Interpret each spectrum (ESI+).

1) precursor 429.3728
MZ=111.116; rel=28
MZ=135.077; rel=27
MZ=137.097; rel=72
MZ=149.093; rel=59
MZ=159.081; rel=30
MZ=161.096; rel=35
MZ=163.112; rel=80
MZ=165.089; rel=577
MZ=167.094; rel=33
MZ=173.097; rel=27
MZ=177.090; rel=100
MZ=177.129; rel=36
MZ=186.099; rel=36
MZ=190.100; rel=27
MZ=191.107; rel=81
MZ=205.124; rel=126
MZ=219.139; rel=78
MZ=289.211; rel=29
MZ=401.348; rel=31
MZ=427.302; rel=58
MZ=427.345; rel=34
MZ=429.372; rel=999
The ion is C29H49O2+. Elutes at 12.8 min.
Peak formulas, by exact mass: m/z 111.116 C8H15+ | m/z 159.081 C11H11O+ | m/z 161.096 C11H13O+ | m/z 163.112 C11H15O+ | m/z 165.089 C10H13O2+ | m/z 177.090 C11H13O2+ | m/z 191.107 C12H15O2+ | m/z 429.372 precursor

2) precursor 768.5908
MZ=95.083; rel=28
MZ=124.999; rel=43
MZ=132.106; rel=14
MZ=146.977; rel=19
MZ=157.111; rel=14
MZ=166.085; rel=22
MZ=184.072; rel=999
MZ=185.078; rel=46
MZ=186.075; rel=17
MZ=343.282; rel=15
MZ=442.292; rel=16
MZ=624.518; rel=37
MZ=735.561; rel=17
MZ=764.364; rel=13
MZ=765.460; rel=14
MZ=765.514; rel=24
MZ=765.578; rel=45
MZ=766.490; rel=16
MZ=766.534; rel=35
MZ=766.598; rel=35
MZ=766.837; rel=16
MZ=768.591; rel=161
ether phosphatidylcholine; PC O-36:4; C44H82NO7P; [M+H]+. Sum composition; the individual chains are not resolved. Elutes at 12.8 min.
Peak formulas, by exact mass: m/z 124.999 C2H6O4P+ | m/z 184.072 C5H15NO4P+ | m/z 768.591 precursor

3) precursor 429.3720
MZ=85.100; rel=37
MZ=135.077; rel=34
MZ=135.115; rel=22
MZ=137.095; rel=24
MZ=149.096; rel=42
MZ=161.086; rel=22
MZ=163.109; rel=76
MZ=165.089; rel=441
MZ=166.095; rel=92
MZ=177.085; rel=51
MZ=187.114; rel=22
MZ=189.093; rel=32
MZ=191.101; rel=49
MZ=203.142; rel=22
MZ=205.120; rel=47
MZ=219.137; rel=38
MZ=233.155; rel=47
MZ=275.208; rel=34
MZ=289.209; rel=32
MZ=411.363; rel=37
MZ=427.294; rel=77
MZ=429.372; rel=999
The ion is C29H49O2+. Elutes at 12.8 min.
Peak formulas, by exact mass: m/z 85.100 C6H13+ | m/z 137.095 C9H13O+ | m/z 149.096 C10H13O+ | m/z 165.089 C10H13O2+ | m/z 203.142 C14H19O+ | m/z 205.120 C13H17O2+ | m/z 219.137 C14H19O2+ | m/z 411.363 C29H47O+ (H2O lost) | m/z 429.372 precursor

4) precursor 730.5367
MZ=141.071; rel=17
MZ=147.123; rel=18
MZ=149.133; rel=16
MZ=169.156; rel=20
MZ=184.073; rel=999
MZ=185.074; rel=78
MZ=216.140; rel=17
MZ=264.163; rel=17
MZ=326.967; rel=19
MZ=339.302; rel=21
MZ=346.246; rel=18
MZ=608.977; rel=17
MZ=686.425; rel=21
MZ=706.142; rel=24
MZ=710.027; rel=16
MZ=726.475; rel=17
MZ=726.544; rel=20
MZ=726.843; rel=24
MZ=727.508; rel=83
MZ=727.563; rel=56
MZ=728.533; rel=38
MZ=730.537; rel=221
Level 3: PC 32:2 | C40H76NO8P | [M+H]+. Sum composition; the individual chains are not resolved. Elutes at 12.8 min.
Peak formulas, by exact mass: m/z 184.073 C5H15NO4P+

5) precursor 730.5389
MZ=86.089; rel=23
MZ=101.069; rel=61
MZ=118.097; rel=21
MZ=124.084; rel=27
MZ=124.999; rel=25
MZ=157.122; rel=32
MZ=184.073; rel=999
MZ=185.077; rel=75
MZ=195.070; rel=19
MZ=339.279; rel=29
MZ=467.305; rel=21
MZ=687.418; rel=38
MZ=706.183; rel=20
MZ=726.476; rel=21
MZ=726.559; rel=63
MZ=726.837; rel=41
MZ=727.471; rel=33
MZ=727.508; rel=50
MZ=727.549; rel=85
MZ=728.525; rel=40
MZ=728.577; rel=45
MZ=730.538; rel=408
[M+H]+ of PC 32:2, C40H76NO8P (rule-based lipid annotation). Sum composition; the individual chains are not resolved. Elutes at 12.9 min.
Peak formulas, by exact mass: m/z 184.073 C5H15NO4P+ | m/z 730.538 precursor

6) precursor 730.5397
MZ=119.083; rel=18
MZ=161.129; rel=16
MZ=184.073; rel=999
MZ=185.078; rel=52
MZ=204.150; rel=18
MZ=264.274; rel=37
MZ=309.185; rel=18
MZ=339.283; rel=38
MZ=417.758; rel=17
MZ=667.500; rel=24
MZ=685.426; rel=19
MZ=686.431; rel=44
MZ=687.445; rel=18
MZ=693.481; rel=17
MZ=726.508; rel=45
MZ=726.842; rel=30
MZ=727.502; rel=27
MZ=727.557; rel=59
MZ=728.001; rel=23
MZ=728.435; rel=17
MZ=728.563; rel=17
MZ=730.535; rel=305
phosphatidylcholine; PC 32:2; C40H76NO8P; [M+H]+. Elutes at 13.0 min.
Peak formulas, by exact mass: m/z 184.073 C5H15NO4P+ | m/z 730.535 precursor

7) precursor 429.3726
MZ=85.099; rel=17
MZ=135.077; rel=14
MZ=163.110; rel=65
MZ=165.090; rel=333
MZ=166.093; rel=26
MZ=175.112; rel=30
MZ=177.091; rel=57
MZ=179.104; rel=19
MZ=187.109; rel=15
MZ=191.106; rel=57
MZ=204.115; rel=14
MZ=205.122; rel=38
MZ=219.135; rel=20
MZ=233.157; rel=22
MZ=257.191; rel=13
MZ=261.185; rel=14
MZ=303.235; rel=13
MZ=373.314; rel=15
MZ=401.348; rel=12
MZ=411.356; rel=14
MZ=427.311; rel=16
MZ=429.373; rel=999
The ion is C29H49O2+. Elutes at 13.0 min.
Possible structures (probability): Cc1c(C)c2c(c(C)c1O)C=CC(C)(CCCC(C)CCCC(C)CCCC(C)C)O2 as [M+H]+ 12% | Tocopherylquinone, CC1=C(C)C(=O)C(CCC(C)(O)CCCC(C)CCCC(C)CCCC(C)C)=C(C)C1=O as [M+H-H2O]+ 9% | Cc1c(C)c2c(c(C)c1O)CCC(C)(CCCC(C)CCCC(C)CCCC(C)(C)O)O2 as [M+H-H2O]+ 4% | 13-hydroxy-alpha-tocopherol, Cc1c(C)c2c(c(C)c1O)CCC(C)(CCCC(C)CCCC(C)CCCC(C)CO)O2 as [M+H-H2O]+ 3% | something else 72%
Peak formulas, by exact mass: m/z 163.110 C11H15O+ | m/z 165.090 C10H13O2+ | m/z 177.091 C11H13O2+ | m/z 191.106 C12H15O2+ | m/z 205.122 C13H17O2+ | m/z 261.185 C17H25O2+ (C12H24 lost) | m/z 429.373 precursor

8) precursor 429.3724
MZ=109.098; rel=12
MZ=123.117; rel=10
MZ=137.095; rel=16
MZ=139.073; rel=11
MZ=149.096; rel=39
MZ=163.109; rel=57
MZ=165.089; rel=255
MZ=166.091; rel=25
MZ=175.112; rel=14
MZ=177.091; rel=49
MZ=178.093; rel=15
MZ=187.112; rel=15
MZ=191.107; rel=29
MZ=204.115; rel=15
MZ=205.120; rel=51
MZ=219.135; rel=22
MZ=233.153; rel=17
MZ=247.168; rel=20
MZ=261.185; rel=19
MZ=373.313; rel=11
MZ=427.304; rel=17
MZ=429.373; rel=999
The ion is C29H49O2+. Likely class: Prenol lipids. Elutes at 13.0 min.
Peak formulas, by exact mass: m/z 123.117 C9H15+ | m/z 137.095 C9H13O+ | m/z 149.096 C10H13O+ | m/z 165.089 C10H13O2+ | m/z 175.112 C12H15O+ | m/z 177.091 C11H13O2+ | m/z 187.112 C13H15O+ | m/z 191.107 C12H15O2+ | m/z 205.120 C13H17O2+ | m/z 233.153 C15H21O2+ (C14H28 lost) | m/z 247.168 C16H23O2+ (C13H26 lost) | m/z 261.185 C17H25O2+ (C12H24 lost) | m/z 429.373 precursor

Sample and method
Species: Mus musculus
Instrument: maXis
Preparation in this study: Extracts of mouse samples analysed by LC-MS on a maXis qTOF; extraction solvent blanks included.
Sample metadata: genotype: Iga knockout; model: MUP-uPA
Project: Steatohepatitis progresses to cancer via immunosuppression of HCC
Keywords: HCC, NAFLD, NASH
Accession: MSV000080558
